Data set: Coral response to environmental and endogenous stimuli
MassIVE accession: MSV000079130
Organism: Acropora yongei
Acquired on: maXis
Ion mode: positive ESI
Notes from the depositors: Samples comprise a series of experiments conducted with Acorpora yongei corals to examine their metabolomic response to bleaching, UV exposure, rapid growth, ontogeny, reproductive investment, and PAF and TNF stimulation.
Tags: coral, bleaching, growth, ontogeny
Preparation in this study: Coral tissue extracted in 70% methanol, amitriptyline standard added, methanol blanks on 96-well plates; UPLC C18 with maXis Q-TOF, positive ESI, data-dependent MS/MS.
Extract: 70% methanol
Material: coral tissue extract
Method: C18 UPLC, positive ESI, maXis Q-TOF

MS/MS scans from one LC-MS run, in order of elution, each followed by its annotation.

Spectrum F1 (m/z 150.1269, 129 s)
150.1272	15	precursor
148.1140	15
136.1028	14
135.8893	8
135.1033	100
134.0959	100	C9H12N+ loss of CH4
133.8485	14
120.9259	12
120.0795	55	C8H10N+ loss of C2H6
118.0696	10
117.0597	17
115.0508	16
106.0652	14	C7H8N+ loss of C3H8
-> Ion formula C10H16N+; adduct and structure open.

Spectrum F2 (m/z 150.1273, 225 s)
150.1266	11	precursor
137.1126	3
136.1079	15
135.1040	100
134.0960	54	C9H12N+ loss of CH4
132.0772	3
121.0847	6
120.0806	15	C8H10N+ loss of C2H6
119.0708	4
118.0633	6
117.0707	3
116.9329	3
109.0872	4
108.0773	4
107.0707	3
106.0623	7
94.0677	4
56.0124	3
-> Ion formula C10H16N+; adduct and structure open. Class: Pyridines and derivatives.

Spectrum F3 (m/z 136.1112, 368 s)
136.1126	60	precursor
134.0968	39
132.0772	10
122.0932	13
121.0869	100
120.0794	14	C8H10N+ loss of CH4
107.0717	15
106.0660	26	C7H8N+ loss of C2H6
101.9495	11
92.0543	15
78.0934	19
-> Ion formula C9H14N+; adduct and structure open.

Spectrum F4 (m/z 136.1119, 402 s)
136.1118	45	precursor
134.0957	24
124.0735	15
122.0927	19
122.0559	14
121.0888	100
120.8737	6
120.1113	4
120.0808	51	C8H10N+ loss of CH4
118.0676	13
108.0773	12
107.0680	9
106.0661	25	C7H8N+ loss of C2H6
105.0594	11
101.9495	13
95.0863	14	C7H11+ loss of C2H3N
92.0563	15
-> Ion formula C9H14N+; adduct and structure open. Class: Pyridines and derivatives.

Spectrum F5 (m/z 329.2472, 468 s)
247.1653	33
233.1552	40	C15H21O2+ loss of C7H12
185.1361	69
173.1322	50	C13H17+
169.1041	35
161.1320	50	C12H17+
159.1135	64
155.0848	49	C12H11+
147.1169	72	C11H15+
145.1012	34	C11H13+
135.1158	43	C10H15+
133.1007	90	C10H13+
131.0856	100	C10H11+
121.1008	46	C9H13+
119.0849	43	C9H11+
118.0731	35
105.0692	58	C8H9+
91.0521	38
-> Ion formula C22H33O2+; adduct and structure open.

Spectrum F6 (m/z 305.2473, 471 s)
185.1292	33
165.0903	29	C10H13O2+
161.1304	28
161.0962	58	C11H13O+
157.0982	30
147.1163	40	C11H15+
143.0833	33
135.1163	41	C10H15+
135.0816	33	C9H11O+
133.1005	70	C10H13+
131.0870	35	C10H11+
129.0684	49	C10H9+
121.1005	73	C9H13+
119.0850	72	C9H11+
117.0696	55	C9H9+
107.0854	100	C8H11+
105.0690	82	C8H9+
93.0701	41	C7H9+
-> Ion formula C20H33O2+; adduct and structure open.

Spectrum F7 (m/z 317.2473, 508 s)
213.1603	33
211.1468	35
183.1137	31
171.1149	34	C13H15+
159.1170	30	C12H15+
157.0983	30
148.1172	33
145.1012	36	C11H13+
141.0717	36	C11H9+
133.1006	59	C10H13+
131.0856	34	C10H11+
129.0696	34	C10H9+
121.1014	57	C9H13+
119.0849	41	C9H11+
117.0695	33	C9H9+
107.0861	33	C8H11+
105.0693	100	C8H9+
95.0836	34	C7H11+
-> Ion formula C21H33O2+; adduct and structure open.

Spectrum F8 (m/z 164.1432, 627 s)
164.1425	21	precursor
162.1275	4
150.1243	3
149.1187	35
148.1119	21	C10H14N+ loss of CH4
147.0840	5
146.0930	8
136.1073	12
135.1031	100
134.0960	74	C9H12N+ loss of C2H6
123.0956	4
122.0939	8
121.0873	4
120.0799	22	C8H10N+ loss of C3H8
119.0704	3
117.0704	3
108.0806	6	C7H10N+ loss of C4H8
107.0705	4
-> Ion C11H18N+, likely [M+H]+ of C11H17N; structure open.

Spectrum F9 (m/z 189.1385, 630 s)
189.1358	9
174.1278	26
160.1167	8
158.0934	7
151.1230	8
150.1244	20
149.8998	7
149.1205	59
148.1116	14	C10H14N+ loss of C2H3N
145.0878	6
136.1007	10
135.9267	7
135.0999	7
134.0970	100	C9H12N+ loss of C3H5N
132.0772	7
130.9566	7
118.9732	6
100.9572	6
-> Ion formula C12H17N2+; adduct and structure open.

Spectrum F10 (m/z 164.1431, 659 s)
164.1418	16	precursor
150.1275	4	C10H16N+ loss of CH2
149.1205	19
148.1122	18	C10H14N+ loss of CH4
146.0975	5
136.1077	10
135.9147	3
135.8637	4
135.1032	100
134.0965	78	C9H12N+ loss of C2H6
121.0888	13
120.0792	16	C8H10N+ loss of C3H8
119.0728	7
115.0550	4
107.0755	4
105.0550	4
104.0498	3
94.0757	3
-> Ion C11H18N+, likely [M+H]+ of C11H17N; structure open. Class: Pyridines and derivatives.

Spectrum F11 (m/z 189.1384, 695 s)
175.1320	7
174.1221	8
173.1125	8
160.1142	27
159.8046	8
152.1032	11
150.1280	13	C10H16N+ loss of C2HN
149.1208	59
148.1127	22	C10H14N+ loss of C2H3N
145.0914	8
136.1054	10
135.0999	20
134.0964	100	C9H12N+ loss of C3H5N
132.0841	7
121.0882	10
119.9739	9
115.0510	8
105.0716	9	C8H9+ loss of C4H8N2
-> Ion formula C12H17N2+; adduct and structure open.
